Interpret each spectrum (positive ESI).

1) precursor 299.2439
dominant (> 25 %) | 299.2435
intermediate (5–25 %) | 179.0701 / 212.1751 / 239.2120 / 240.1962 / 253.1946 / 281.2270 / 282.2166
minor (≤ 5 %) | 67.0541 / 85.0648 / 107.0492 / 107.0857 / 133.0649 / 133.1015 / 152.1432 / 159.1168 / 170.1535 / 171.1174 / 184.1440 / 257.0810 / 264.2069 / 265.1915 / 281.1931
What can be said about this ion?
Best formula C15H30N4O2 as [M+H]+; not identified further. tR 675 s.
Peaks:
m/z 299.2435 C15H31N4O2+ (precursor)
m/z 282.2166 C15H28N3O2+
m/z 264.2069 C15H26N3O+
m/z 240.1962 C14H26NO2+
m/z 239.2120 C14H27N2O+
m/z 212.1751 C11H22N3O+
m/z 184.1440 C9H18N3O+
m/z 170.1535 C10H20NO+
m/z 159.1168 C12H15+
m/z 152.1432 C10H18N+
m/z 133.1015 C10H13+
m/z 133.0649 C9H9O+
m/z 107.0857 C8H11+
m/z 107.0492 C7H7O+
m/z 85.0648 C5H9O+
m/z 67.0541 C5H7+

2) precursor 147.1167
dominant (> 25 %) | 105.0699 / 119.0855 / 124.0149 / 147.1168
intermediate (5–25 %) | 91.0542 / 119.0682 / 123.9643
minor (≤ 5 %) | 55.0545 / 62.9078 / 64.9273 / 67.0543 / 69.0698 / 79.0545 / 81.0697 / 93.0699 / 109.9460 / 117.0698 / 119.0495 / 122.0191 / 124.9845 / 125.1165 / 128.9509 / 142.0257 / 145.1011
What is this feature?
Composition C11H15+; not identified further. (p = 1.00). tR 684 s.
Peaks:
m/z 147.1168 C11H15+ (precursor)
m/z 119.0855 C9H11+
m/z 105.0699 C8H9+
m/z 91.0542 C7H7+
m/z 55.0545 C4H7+

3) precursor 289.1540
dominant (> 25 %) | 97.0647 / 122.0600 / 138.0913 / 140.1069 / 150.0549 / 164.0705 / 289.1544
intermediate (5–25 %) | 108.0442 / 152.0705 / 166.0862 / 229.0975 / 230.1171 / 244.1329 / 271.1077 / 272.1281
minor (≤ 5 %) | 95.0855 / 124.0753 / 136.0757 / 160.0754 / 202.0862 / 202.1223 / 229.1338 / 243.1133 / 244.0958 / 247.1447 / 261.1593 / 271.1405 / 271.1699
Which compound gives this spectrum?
Composition C16H21N2O3+; not identified further. (p = 0.99). tR 677 s.
Peaks:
m/z 289.1544 C16H21N2O3+ (precursor)
m/z 272.1281 C16H18NO3+
m/z 244.1329 C15H18NO2+
m/z 230.1171 C14H16NO2+
m/z 229.1338 C14H17N2O+
m/z 229.0975 C13H13N2O2+
m/z 166.0862 C9H12NO2+
m/z 164.0705 C9H10NO2+
m/z 160.0754 C10H10NO+
m/z 152.0705 C8H10NO2+
m/z 150.0549 C8H8NO2+
m/z 140.1069 C8H14NO+
m/z 138.0913 C8H12NO+
m/z 136.0757 C8H10NO+
m/z 124.0753 C7H10NO+
m/z 122.0600 C7H8NO+
m/z 108.0442 C6H6NO+
m/z 97.0647 C6H9O+
m/z 95.0855 C7H11+

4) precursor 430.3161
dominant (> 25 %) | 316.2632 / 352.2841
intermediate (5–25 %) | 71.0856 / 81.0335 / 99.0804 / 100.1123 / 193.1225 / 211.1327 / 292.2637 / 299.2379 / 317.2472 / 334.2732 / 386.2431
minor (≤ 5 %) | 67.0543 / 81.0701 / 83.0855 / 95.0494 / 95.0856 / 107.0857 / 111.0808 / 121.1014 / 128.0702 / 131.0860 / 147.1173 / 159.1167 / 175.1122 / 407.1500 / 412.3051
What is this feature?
Likely formula C23H43NO6 ([M+H]+, ion C23H44NO6+). (p = 0.92). tR 685 s.
Peaks:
m/z 352.2841 C21H38NO3+
m/z 334.2732 C21H36NO2+
m/z 317.2472 C21H33O2+
m/z 316.2632 C21H34NO+
m/z 299.2379 C21H31O+
m/z 292.2637 C19H34NO+
m/z 211.1327 C12H19O3+
m/z 193.1225 C12H17O2+
m/z 128.0702 C6H10NO2+
m/z 121.1014 C9H13+
m/z 100.1123 C6H14N+
m/z 99.0804 C6H11O+
m/z 81.0335 C5H5O+
m/z 71.0856 C5H11+
m/z 67.0543 C5H7+
Chance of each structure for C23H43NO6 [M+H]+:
CCCCCCCCCCCCCC=CC(CC(O)C(N)(CO)C(=O)O)OC(C)=O (0.06)
CCCCC(O)C(O)C=CC=C(CCCCC(CCC(=O)O)NCC)CC(O)CO (0.05)
not listed (0.89)

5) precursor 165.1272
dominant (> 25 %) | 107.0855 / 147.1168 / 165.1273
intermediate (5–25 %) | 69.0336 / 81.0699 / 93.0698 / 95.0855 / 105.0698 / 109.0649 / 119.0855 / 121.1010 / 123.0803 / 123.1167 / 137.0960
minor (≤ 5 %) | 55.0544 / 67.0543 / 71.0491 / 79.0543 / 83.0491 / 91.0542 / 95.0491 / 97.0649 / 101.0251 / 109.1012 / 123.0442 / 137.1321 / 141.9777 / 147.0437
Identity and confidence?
Composition C11H17O+; not identified further. Likely class: Organooxygen compounds. (p = 1.00). tR 685 s.
Peaks:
m/z 165.1273 C11H17O+ (precursor)
m/z 147.1168 C11H15+
m/z 137.1321 C10H17+
m/z 137.0960 C9H13O+
m/z 123.1167 C9H15+
m/z 123.0803 C8H11O+
m/z 121.1010 C9H13+
m/z 119.0855 C9H11+
m/z 109.1012 C8H13+
m/z 109.0649 C7H9O+
m/z 107.0855 C8H11+
m/z 105.0698 C8H9+
m/z 95.0855 C7H11+
m/z 95.0491 C6H7O+
m/z 93.0698 C7H9+
m/z 91.0542 C7H7+
m/z 83.0491 C5H7O+
m/z 81.0699 C6H9+
m/z 79.0543 C6H7+
m/z 69.0336 C4H5O+
m/z 67.0543 C5H7+

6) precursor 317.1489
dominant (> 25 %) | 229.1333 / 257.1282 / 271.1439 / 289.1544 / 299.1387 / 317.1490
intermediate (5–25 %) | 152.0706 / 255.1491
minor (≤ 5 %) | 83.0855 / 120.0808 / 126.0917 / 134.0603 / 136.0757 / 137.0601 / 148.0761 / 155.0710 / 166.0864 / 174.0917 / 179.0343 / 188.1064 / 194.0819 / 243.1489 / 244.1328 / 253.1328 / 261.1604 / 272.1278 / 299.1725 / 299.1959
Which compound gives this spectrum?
Likely formula C17H20N2O4 ([M+H]+, ion C17H21N2O4+). Likely class: Tetrapyrroles and derivatives. (p = 0.86). tR 686 s.
Peaks:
m/z 317.1490 C17H21N2O4+ (precursor)
m/z 299.1387 C17H19N2O3+
m/z 289.1544 C16H21N2O3+
m/z 271.1439 C16H19N2O2+
m/z 257.1282 C15H17N2O2+
m/z 255.1491 C16H19N2O+
m/z 229.1333 C14H17N2O+
m/z 152.0706 C8H10NO2+
Chance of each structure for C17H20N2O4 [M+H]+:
CCC1=C(C)C(=O)NC1=Cc1[nH]c(C=O)c(CCC(=O)O)c1C (in silico) (0.11)
CCC1=C(C)C(=Cc2[nH]c(C=O)c(CCC(=O)O)c2C)NC1=O (in silico) (0.05)
not listed (0.84)

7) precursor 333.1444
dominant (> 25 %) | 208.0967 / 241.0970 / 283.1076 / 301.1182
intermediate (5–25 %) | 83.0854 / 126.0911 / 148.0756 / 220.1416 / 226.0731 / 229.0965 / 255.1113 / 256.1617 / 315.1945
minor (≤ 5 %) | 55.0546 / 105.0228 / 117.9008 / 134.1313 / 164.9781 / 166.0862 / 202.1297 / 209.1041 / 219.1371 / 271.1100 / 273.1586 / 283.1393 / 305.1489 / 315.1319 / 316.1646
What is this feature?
Ion formula probably C17H21N2O5+. (p = 0.57). tR 685 s.
Peaks:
m/z 301.1182 C16H17N2O4+
m/z 283.1076 C16H15N2O3+
m/z 241.0970 C14H13N2O2+
m/z 229.0965 C13H13N2O2+
m/z 208.0967 C11H14NO3+
m/z 148.0756 C9H10NO+
m/z 126.0911 C7H12NO+
m/z 83.0854 C6H11+
Chance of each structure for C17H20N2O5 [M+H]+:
COc1cc(N=Cc2c(CO)cnc(C)c2O)cc(OC)c1OC (0.10)
not listed (0.90)

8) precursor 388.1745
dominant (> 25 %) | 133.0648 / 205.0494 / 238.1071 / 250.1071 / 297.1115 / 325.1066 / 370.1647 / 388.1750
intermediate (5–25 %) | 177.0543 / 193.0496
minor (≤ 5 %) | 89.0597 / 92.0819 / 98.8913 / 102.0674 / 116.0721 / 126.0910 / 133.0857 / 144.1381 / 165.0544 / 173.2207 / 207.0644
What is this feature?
Ion formula probably C21H26NO6+. (p = 0.79). tR 678 s.
Peaks:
m/z 388.1750 C21H26NO6+ (precursor)
m/z 370.1647 C21H24NO5+
m/z 325.1066 C19H17O5+
m/z 297.1115 C18H17O4+
m/z 250.1071 C13H16NO4+
m/z 238.1071 C12H16NO4+
m/z 205.0494 C11H9O4+
m/z 193.0496 C10H9O4+
m/z 177.0543 C10H9O3+
m/z 133.0648 C9H9O+

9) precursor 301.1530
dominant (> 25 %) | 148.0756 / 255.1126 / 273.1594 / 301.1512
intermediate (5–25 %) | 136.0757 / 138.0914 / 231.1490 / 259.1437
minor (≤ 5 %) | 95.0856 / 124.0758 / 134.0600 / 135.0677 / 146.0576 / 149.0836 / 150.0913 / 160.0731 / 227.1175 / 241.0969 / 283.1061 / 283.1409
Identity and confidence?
Composition C17H21N2O3+; not identified further. (p = 1.00). tR 677 s.
Peaks:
m/z 301.1512 C17H21N2O3+ (precursor)
m/z 273.1594 C16H21N2O2+
m/z 259.1437 C15H19N2O2+
m/z 255.1126 C15H15N2O2+
m/z 231.1490 C14H19N2O+
m/z 148.0756 C9H10NO+
m/z 138.0914 C8H12NO+
m/z 136.0757 C8H10NO+

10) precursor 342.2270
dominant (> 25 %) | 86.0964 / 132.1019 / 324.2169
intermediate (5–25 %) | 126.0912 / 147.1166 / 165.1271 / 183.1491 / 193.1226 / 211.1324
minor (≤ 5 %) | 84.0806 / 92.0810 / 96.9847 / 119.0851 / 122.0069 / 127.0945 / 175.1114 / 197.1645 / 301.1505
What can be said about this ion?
Likely formula C18H31NO5 ([M+H]+, ion C18H32NO5+). Likely class: Carboxylic acids and derivatives. (p = 0.96). tR 674 s.
Peaks:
m/z 324.2169 C18H30NO4+
m/z 211.1324 C12H19O3+
m/z 193.1226 C12H17O2+
m/z 165.1271 C11H17O+
m/z 147.1166 C11H15+
m/z 132.1019 C6H14NO2+
m/z 126.0912 C7H12NO+
m/z 86.0964 C5H12N+
m/z 84.0806 C5H10N+

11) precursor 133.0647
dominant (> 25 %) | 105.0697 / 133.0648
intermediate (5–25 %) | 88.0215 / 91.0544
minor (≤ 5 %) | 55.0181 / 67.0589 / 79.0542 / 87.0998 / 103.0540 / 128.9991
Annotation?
Composition C9H9O+; not identified further. (p = 1.00). tR 671 s.
Peaks:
m/z 133.0648 C9H9O+ (precursor)
m/z 105.0697 C8H9+
m/z 103.0540 C8H7+
m/z 91.0544 C7H7+
m/z 79.0542 C6H7+

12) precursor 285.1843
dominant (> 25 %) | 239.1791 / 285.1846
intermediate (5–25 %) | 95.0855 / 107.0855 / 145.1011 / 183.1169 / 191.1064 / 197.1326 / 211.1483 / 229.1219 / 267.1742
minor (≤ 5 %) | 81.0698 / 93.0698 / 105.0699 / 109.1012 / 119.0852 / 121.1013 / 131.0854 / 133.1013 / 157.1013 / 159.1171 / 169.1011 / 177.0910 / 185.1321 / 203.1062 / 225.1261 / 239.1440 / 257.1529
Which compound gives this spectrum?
Composition C19H25O2+; not identified further. (p = 1.00). tR 673 s.
Peaks:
m/z 285.1846 C19H25O2+ (precursor)
m/z 267.1742 C19H23O+
m/z 257.1529 C17H21O2+
m/z 239.1791 C18H23+
m/z 229.1219 C15H17O2+
m/z 211.1483 C16H19+
m/z 203.1062 C13H15O2+
m/z 197.1326 C15H17+
m/z 191.1064 C12H15O2+
m/z 185.1321 C14H17+
m/z 183.1169 C14H15+
m/z 177.0910 C11H13O2+
m/z 169.1011 C13H13+
m/z 159.1171 C12H15+
m/z 157.1013 C12H13+
m/z 145.1011 C11H13+
m/z 133.1013 C10H13+
m/z 131.0854 C10H11+
m/z 121.1013 C9H13+
m/z 119.0852 C9H11+
m/z 109.1012 C8H13+
m/z 107.0855 C8H11+
m/z 105.0699 C8H9+
m/z 95.0855 C7H11+
m/z 93.0698 C7H9+
m/z 81.0698 C6H9+

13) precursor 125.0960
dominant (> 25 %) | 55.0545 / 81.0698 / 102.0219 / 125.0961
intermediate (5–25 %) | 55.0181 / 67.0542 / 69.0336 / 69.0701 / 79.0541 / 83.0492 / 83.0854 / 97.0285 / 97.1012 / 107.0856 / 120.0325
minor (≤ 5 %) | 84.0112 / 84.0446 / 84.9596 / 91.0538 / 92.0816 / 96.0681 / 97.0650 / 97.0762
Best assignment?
Composition C8H13O+; not identified further. (p = 1.00). tR 670 s.
Peaks:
m/z 125.0961 C8H13O+ (precursor)
m/z 107.0856 C8H11+
m/z 97.1012 C7H13+
m/z 97.0650 C6H9O+
m/z 91.0538 C7H7+
m/z 83.0854 C6H11+
m/z 83.0492 C5H7O+
m/z 81.0698 C6H9+
m/z 79.0541 C6H7+
m/z 69.0701 C5H9+
m/z 69.0336 C4H5O+
m/z 67.0542 C5H7+
m/z 55.0545 C4H7+
m/z 55.0181 C3H3O+

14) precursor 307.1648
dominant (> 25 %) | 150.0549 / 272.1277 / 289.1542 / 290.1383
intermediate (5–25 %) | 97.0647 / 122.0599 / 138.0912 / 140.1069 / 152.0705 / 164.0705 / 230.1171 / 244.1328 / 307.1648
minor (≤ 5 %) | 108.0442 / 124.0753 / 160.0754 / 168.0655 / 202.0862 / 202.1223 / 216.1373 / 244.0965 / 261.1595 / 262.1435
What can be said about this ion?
Composition C16H23N2O4+; not identified further. (p = 0.98). tR 676 s.
Peaks:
m/z 307.1648 C16H23N2O4+ (precursor)
m/z 290.1383 C16H20NO4+
m/z 289.1542 C16H21N2O3+
m/z 272.1277 C16H18NO3+
m/z 262.1435 C15H20NO3+
m/z 244.1328 C15H18NO2+
m/z 230.1171 C14H16NO2+
m/z 164.0705 C9H10NO2+
m/z 152.0705 C8H10NO2+
m/z 150.0549 C8H8NO2+
m/z 140.1069 C8H14NO+
m/z 138.0912 C8H12NO+
m/z 122.0599 C7H8NO+
m/z 97.0647 C6H9O+

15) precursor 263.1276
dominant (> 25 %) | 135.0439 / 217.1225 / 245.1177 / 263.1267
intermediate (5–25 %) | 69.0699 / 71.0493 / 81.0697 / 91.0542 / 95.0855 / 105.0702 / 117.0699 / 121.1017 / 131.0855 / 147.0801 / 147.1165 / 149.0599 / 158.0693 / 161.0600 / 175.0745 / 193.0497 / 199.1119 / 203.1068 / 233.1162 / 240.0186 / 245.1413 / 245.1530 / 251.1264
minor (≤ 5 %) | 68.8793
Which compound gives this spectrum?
Composition C15H19O4+; not identified further. (p = 0.99). tR 669 s.
Peaks:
m/z 263.1267 C15H19O4+ (precursor)
m/z 245.1177 C15H17O3+
m/z 233.1162 C14H17O3+
m/z 217.1225 C14H17O2+
m/z 203.1068 C13H15O2+
m/z 199.1119 C14H15O+
m/z 193.0497 C10H9O4+
m/z 175.0745 C11H11O2+
m/z 161.0600 C10H9O2+
m/z 149.0599 C9H9O2+
m/z 147.1165 C11H15+
m/z 147.0801 C10H11O+
m/z 135.0439 C8H7O2+
m/z 131.0855 C10H11+
m/z 121.1017 C9H13+
m/z 117.0699 C9H9+
m/z 105.0702 C8H9+
m/z 95.0855 C7H11+
m/z 91.0542 C7H7+
m/z 81.0697 C6H9+
m/z 71.0493 C4H7O+
m/z 69.0699 C5H9+

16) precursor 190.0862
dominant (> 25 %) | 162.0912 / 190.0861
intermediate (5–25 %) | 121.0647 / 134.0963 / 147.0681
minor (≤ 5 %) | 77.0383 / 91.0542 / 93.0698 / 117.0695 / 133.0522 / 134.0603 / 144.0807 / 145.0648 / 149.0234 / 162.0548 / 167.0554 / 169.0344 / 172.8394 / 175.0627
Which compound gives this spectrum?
Composition C11H12NO2+; not identified further. (p = 1.00). tR 679 s.
Peaks:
m/z 190.0861 C11H12NO2+ (precursor)
m/z 162.0912 C10H12NO+
m/z 147.0681 C9H9NO+•
m/z 134.0963 C9H12N+
m/z 121.0647 C8H9O+
m/z 91.0542 C7H7+

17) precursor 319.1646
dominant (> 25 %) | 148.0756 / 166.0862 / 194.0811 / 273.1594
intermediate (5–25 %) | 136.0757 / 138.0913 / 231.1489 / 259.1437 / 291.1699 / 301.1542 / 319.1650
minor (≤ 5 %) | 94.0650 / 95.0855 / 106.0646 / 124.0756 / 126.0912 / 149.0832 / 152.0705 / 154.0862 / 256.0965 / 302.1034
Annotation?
Likely formula C17H22N2O4 ([M+H]+, ion C17H23N2O4+). (p = 0.93). tR 682 s.
Peaks:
m/z 319.1650 C17H23N2O4+ (precursor)
m/z 301.1542 C17H21N2O3+
m/z 291.1699 C16H23N2O3+
m/z 273.1594 C16H21N2O2+
m/z 259.1437 C15H19N2O2+
m/z 231.1489 C14H19N2O+
m/z 194.0811 C10H12NO3+
m/z 166.0862 C9H12NO2+
m/z 148.0756 C9H10NO+
m/z 138.0913 C8H12NO+
m/z 136.0757 C8H10NO+

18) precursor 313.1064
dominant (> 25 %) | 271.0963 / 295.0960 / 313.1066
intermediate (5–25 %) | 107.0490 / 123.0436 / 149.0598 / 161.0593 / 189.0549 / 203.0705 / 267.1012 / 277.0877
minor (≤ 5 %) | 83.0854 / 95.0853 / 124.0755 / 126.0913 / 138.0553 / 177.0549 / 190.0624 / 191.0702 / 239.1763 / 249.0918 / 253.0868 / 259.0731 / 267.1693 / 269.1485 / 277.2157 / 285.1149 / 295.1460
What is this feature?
Composition C18H17O5+; not identified further. (p = 1.00). tR 671 s.
Peaks:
m/z 313.1066 C18H17O5+ (precursor)
m/z 295.0960 C18H15O4+
m/z 271.0963 C16H15O4+
m/z 267.1012 C17H15O3+
m/z 253.0868 C16H13O3+
m/z 249.0918 C17H13O2+
m/z 203.0705 C12H11O3+
m/z 191.0702 C11H11O3+
m/z 189.0549 C11H9O3+
m/z 177.0549 C10H9O3+
m/z 161.0593 C10H9O2+
m/z 149.0598 C9H9O2+
m/z 123.0436 C7H7O2+
m/z 107.0490 C7H7O+
m/z 95.0853 C7H11+
m/z 83.0854 C6H11+

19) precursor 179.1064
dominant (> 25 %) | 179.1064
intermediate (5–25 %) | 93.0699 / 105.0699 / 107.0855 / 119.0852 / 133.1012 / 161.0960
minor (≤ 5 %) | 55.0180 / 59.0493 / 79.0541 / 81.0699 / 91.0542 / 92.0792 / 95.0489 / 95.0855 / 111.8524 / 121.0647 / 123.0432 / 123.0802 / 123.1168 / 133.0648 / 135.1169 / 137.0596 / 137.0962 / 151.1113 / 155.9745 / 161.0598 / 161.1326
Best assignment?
Composition C11H15O2+; not identified further. (p = 1.00). tR 670 s.
Peaks:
m/z 179.1064 C11H15O2+ (precursor)
m/z 161.0960 C11H13O+
m/z 151.1113 C10H15O+
m/z 137.0962 C9H13O+
m/z 137.0596 C8H9O2+
m/z 135.1169 C10H15+
m/z 133.1012 C10H13+
m/z 133.0648 C9H9O+
m/z 123.1168 C9H15+
m/z 123.0802 C8H11O+
m/z 123.0432 C7H7O2+
m/z 121.0647 C8H9O+
m/z 119.0852 C9H11+
m/z 107.0855 C8H11+
m/z 105.0699 C8H9+
m/z 95.0855 C7H11+
m/z 95.0489 C6H7O+
m/z 93.0699 C7H9+
m/z 91.0542 C7H7+
m/z 81.0699 C6H9+
m/z 79.0541 C6H7+
m/z 59.0493 C3H7O+
m/z 55.0180 C3H3O+

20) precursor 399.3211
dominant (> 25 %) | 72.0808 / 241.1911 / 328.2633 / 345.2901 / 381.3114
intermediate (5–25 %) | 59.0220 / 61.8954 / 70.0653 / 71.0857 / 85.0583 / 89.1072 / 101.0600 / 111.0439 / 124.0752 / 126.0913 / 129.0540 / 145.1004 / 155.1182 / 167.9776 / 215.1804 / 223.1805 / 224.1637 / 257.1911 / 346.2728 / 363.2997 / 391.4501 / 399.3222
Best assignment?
Likely formula C22H42N2O4 ([M+H]+, ion C22H43N2O4+). (p = 0.95). tR 681 s.
Peaks:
m/z 399.3222 C22H43N2O4+ (precursor)
m/z 381.3114 C22H41N2O3+
m/z 363.2997 C22H39N2O2+
m/z 346.2728 C22H36NO2+
m/z 345.2901 C22H37N2O+
m/z 328.2633 C22H34NO+
m/z 241.1911 C13H25N2O2+
m/z 224.1637 C13H22NO2+
m/z 223.1805 C13H23N2O+
m/z 155.1182 C8H15N2O+
m/z 145.1004 C11H13+
m/z 129.0540 C6H9O3+
m/z 126.0913 C7H12NO+
m/z 124.0752 C7H10NO+
m/z 111.0439 C6H7O2+
m/z 101.0600 C5H9O2+
m/z 89.1072 C4H13N2+
m/z 72.0808 C4H10N+
m/z 71.0857 C5H11+
m/z 70.0653 C4H8N+

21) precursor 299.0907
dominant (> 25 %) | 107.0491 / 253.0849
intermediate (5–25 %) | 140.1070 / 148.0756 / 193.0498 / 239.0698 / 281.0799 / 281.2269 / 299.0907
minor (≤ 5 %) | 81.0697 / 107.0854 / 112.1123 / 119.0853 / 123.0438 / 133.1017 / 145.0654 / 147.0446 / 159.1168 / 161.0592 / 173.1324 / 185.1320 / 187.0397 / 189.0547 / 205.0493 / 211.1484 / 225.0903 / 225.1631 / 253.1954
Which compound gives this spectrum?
Composition C17H15O5+; not identified further. (p = 1.00). tR 682 s.
Peaks:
m/z 299.0907 C17H15O5+ (precursor)
m/z 281.0799 C17H13O4+
m/z 253.0849 C16H13O3+
m/z 239.0698 C15H11O3+
m/z 193.0498 C10H9O4+
m/z 187.0397 C11H7O3+
m/z 107.0491 C7H7O+

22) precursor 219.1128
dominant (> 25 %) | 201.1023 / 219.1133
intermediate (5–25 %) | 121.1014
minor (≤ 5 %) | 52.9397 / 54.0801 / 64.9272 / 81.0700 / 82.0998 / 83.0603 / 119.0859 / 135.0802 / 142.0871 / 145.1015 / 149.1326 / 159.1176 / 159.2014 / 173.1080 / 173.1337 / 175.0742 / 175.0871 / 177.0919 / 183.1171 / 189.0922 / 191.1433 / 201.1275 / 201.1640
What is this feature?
Composition C12H15N2O2+; not identified further. (p = 0.99). tR 683 s.
Peaks:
m/z 219.1133 C12H15N2O2+ (precursor)
m/z 201.1023 C12H13N2O+
m/z 175.0871 C10H11N2O+
m/z 173.1080 C11H13N2+
m/z 121.1014 C9H13+
m/z 119.0859 C9H11+

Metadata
Source: Homo sapiens
Method: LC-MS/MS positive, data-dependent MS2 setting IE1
Material: stool
Extract: lyophilized
Treatment: omnivore diet
Data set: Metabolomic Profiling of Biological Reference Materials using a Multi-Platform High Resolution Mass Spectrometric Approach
Keywords: Metabolomics, Biofluid
